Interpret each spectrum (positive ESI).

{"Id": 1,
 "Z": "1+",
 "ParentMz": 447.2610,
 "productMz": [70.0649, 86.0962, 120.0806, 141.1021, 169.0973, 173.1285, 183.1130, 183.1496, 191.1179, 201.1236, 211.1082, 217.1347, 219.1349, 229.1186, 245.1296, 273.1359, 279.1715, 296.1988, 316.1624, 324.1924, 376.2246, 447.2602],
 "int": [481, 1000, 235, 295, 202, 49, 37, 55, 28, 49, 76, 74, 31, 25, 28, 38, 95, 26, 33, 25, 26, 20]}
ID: Likely formula C23H34N4O5 ([M+H]+, ion C23H35N4O5+). Estimated probability 0.95. RT = 4.7 min.
Peak formulas, by exact mass: 447.2602 = C23H35N4O5+ precursor | 279.1715 = C15H23N2O3+ | 211.1082 = C10H15N2O3+ | 201.1236 = C9H17N2O3+ | 183.1496 = C10H19N2O+ | 173.1285 = C8H17N2O2+ | 169.0973 = C8H13N2O2+ | 141.1021 = C7H13N2O+ | 120.0806 = C8H10N+ | 86.0962 = C5H12N+ | 70.0649 = C4H8N+

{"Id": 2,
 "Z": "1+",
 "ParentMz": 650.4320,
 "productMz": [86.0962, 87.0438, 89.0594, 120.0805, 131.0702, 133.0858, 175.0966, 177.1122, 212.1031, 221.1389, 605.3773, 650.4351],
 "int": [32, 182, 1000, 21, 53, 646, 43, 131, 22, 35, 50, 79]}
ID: Likely formula C29H60O14 ([M+NH4]+, ion C29H64NO14+). Class: Organooxygen compounds. Estimated probability 0.91. RT = 4.6 min.
Peak formulas, by exact mass: 650.4351 = C29H64NO14+ precursor | 177.1122 = C8H17O4+ | 175.0966 = C8H15O4+ | 131.0702 = C6H11O3+ | 89.0594 = C4H9O2+ | 87.0438 = C4H7O2+

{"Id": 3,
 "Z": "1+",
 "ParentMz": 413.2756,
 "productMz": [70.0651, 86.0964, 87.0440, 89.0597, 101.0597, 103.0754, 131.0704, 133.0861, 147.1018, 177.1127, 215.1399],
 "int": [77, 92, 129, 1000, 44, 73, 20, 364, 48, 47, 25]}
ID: Likely formula C19H40O9 ([M+H]+, ion C19H41O9+). Class: Organooxygen compounds. Estimated probability 0.90. RT = 4.7 min.
Peak formulas, by exact mass: 177.1127 = C8H17O4+ | 147.1018 = C7H15O3+ | 103.0754 = C5H11O2+ | 101.0597 = C5H9O2+ | 89.0597 = C4H9O2+ | 87.0440 = C4H7O2+

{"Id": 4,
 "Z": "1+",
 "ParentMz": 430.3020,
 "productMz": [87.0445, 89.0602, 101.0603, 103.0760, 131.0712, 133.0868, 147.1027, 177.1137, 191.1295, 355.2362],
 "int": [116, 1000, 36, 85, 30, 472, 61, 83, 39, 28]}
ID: Likely formula C19H40O9 ([M+NH4]+, ion C19H44NO9+). Class: Organooxygen compounds. Estimated probability 0.98. RT = 4.7 min.
Peak formulas, by exact mass: 103.0760 = C5H11O2+ | 89.0602 = C4H9O2+ | 87.0445 = C4H7O2+

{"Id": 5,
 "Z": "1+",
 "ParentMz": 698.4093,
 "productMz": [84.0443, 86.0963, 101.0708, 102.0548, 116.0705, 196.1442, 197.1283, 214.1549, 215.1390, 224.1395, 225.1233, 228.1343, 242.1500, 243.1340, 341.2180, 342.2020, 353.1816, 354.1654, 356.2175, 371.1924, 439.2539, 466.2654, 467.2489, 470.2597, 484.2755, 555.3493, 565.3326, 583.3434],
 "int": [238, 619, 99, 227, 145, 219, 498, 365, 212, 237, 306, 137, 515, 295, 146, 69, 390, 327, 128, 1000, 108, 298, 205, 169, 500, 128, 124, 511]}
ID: Likely formula C32H55N7O10 ([M+H]+, ion C32H56N7O10+). Class: Carboxylic acids and derivatives. Estimated probability 0.91. RT = 4.7 min.
Peak formulas, by exact mass: 583.3434 = C27H47N6O8+ | 565.3326 = C27H45N6O7+ | 555.3493 = C26H47N6O7+ | 484.2755 = C22H38N5O7+ | 470.2597 = C21H36N5O7+ | 467.2489 = C22H35N4O7+ | 356.2175 = C17H30N3O5+ | 354.1654 = C16H24N3O6+ | 243.1340 = C11H19N2O4+ | 242.1500 = C11H20N3O3+ | 228.1343 = C10H18N3O3+ | 225.1233 = C11H17N2O3+ | 224.1395 = C11H18N3O2+ | 215.1390 = C10H19N2O3+ | 214.1549 = C10H20N3O2+ | 197.1283 = C10H17N2O2+ | 196.1442 = C10H18N3O+ | 116.0705 = C5H10NO2+ | 102.0548 = C4H8NO2+ | 101.0708 = C4H9N2O+ | 86.0963 = C5H12N+ | 84.0443 = C4H6NO+

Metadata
Organism: Burkholderia
Instrument: Orbitrap ID-X
Extract: XAD resin
Method: Orbitrap ID-X LC-MS/MS
Medium: M20
Study: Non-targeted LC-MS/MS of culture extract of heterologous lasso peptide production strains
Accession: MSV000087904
